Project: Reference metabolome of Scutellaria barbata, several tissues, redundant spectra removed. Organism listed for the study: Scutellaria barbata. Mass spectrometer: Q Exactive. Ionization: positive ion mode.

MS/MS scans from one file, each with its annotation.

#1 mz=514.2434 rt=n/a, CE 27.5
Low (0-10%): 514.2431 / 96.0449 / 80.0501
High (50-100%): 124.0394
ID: The ion is C28H36NO8+. (p = 0.99).
Assigned peaks: m/z 124.0394 C6H6NO2+; m/z 514.2431 C28H36NO8+ precursor

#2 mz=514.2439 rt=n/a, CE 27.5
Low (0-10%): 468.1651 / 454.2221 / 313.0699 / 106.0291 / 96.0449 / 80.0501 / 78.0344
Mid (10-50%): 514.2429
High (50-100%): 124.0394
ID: Likely formula C28H35NO8 ([M+H]+, ion C28H36NO8+). (p = 0.91).
Assigned peaks: m/z 80.0501 C5H6N+; m/z 96.0449 C5H6NO+; m/z 106.0291 C6H4NO+; m/z 124.0394 C6H6NO2+; m/z 514.2429 C28H36NO8+ precursor

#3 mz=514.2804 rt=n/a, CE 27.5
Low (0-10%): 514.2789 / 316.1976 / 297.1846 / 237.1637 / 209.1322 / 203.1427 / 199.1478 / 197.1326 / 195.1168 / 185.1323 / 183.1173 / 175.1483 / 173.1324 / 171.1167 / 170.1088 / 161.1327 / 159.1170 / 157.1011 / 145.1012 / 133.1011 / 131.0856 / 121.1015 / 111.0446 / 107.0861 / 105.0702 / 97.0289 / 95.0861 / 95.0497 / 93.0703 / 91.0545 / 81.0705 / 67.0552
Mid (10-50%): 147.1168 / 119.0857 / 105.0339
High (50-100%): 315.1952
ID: Likely formula C29H36O7 ([M+NH4]+, ion C29H40NO7+). (p = 0.95).
Assigned peaks: m/z 67.0552 C5H7+; m/z 93.0703 C7H9+; m/z 95.0497 C6H7O+; m/z 105.0339 C7H5O+; m/z 105.0702 C8H9+; m/z 119.0857 C9H11+; m/z 133.1011 C10H13+; m/z 145.1012 C11H13+; m/z 147.1168 C11H15+; m/z 157.1011 C12H13+; m/z 159.1170 C12H15+; m/z 161.1327 C12H17+; m/z 171.1167 C13H15+; m/z 173.1324 C13H17+; m/z 185.1323 C14H17+; m/z 195.1168 C15H15+; m/z 199.1478 C15H19+; m/z 203.1427 C14H19O+; m/z 237.1637 C18H21+; m/z 297.1846 C20H25O2+; m/z 315.1952 C20H27O3+; m/z 514.2789 C29H40NO7+ precursor
Structure candidates for C29H36O7 [M+NH4]+, most likely first: CC(=O)OC1CC2(COC(=O)C2)OC2(C)CC(OC(=O)c3ccccc3)C3(C)C(C)=CCCC3C12C (in silico) 6%; CC(=O)OC1CC2(C)OC3(CCC2(C)C2C(OC(=O)c4ccccc4)CC=C(C)C12C)COC(=O)C3 (in silico) 4%; other 90%

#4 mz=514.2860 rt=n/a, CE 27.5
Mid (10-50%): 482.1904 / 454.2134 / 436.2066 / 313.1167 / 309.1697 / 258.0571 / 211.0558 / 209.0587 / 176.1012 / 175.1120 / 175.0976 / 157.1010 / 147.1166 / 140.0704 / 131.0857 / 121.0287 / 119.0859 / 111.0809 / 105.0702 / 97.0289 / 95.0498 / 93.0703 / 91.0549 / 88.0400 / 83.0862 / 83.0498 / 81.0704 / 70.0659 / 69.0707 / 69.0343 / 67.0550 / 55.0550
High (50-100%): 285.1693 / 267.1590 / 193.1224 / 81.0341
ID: The ion is C22H44NO12+. (p = 0.96).
Assigned peaks: m/z 55.0550 C4H7+; m/z 67.0550 C5H7+; m/z 69.0343 C4H5O+; m/z 69.0707 C5H9+; m/z 81.0341 C5H5O+; m/z 81.0704 C6H9+; m/z 83.0498 C5H7O+; m/z 83.0862 C6H11+; m/z 91.0549 C7H7+; m/z 93.0703 C7H9+; m/z 95.0498 C6H7O+; m/z 97.0289 C5H5O2+; m/z 105.0702 C8H9+; m/z 111.0809 C7H11O+; m/z 119.0859 C9H11+; m/z 121.0287 C7H5O2+; m/z 131.0857 C10H11+; m/z 147.1166 C11H15+; m/z 157.1010 C12H13+; m/z 175.0976 C8H15O4+; m/z 175.1120 C12H15O+; m/z 193.1224 C12H17O2+; m/z 267.1590 C15H23O4+

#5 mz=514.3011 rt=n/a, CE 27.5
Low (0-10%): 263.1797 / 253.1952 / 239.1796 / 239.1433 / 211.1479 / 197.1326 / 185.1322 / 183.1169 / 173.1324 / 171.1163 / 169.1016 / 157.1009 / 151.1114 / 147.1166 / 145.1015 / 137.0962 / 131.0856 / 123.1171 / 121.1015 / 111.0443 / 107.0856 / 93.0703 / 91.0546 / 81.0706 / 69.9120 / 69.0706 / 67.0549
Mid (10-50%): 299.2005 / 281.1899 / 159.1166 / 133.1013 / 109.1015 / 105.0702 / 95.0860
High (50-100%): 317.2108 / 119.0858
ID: The ion is C26H44NO9+. (p = 1.00).
Assigned peaks: m/z 67.0549 C5H7+; m/z 69.0706 C5H9+; m/z 81.0706 C6H9+; m/z 91.0546 C7H7+; m/z 93.0703 C7H9+; m/z 95.0860 C7H11+; m/z 105.0702 C8H9+; m/z 107.0856 C8H11+; m/z 109.1015 C8H13+; m/z 111.0443 C6H7O2+; m/z 119.0858 C9H11+; m/z 121.1015 C9H13+; m/z 123.1171 C9H15+; m/z 133.1013 C10H13+; m/z 145.1015 C11H13+; m/z 147.1166 C11H15+; m/z 157.1009 C12H13+; m/z 159.1166 C12H15+; m/z 169.1016 C13H13+; m/z 171.1163 C13H15+; m/z 173.1324 C13H17+; m/z 183.1169 C14H15+; m/z 185.1322 C14H17+; m/z 197.1326 C15H17+; m/z 239.1796 C18H23+; m/z 253.1952 C19H25+; m/z 263.1797 C20H23+; m/z 281.1899 C20H25O+; m/z 317.2108 C20H29O3+
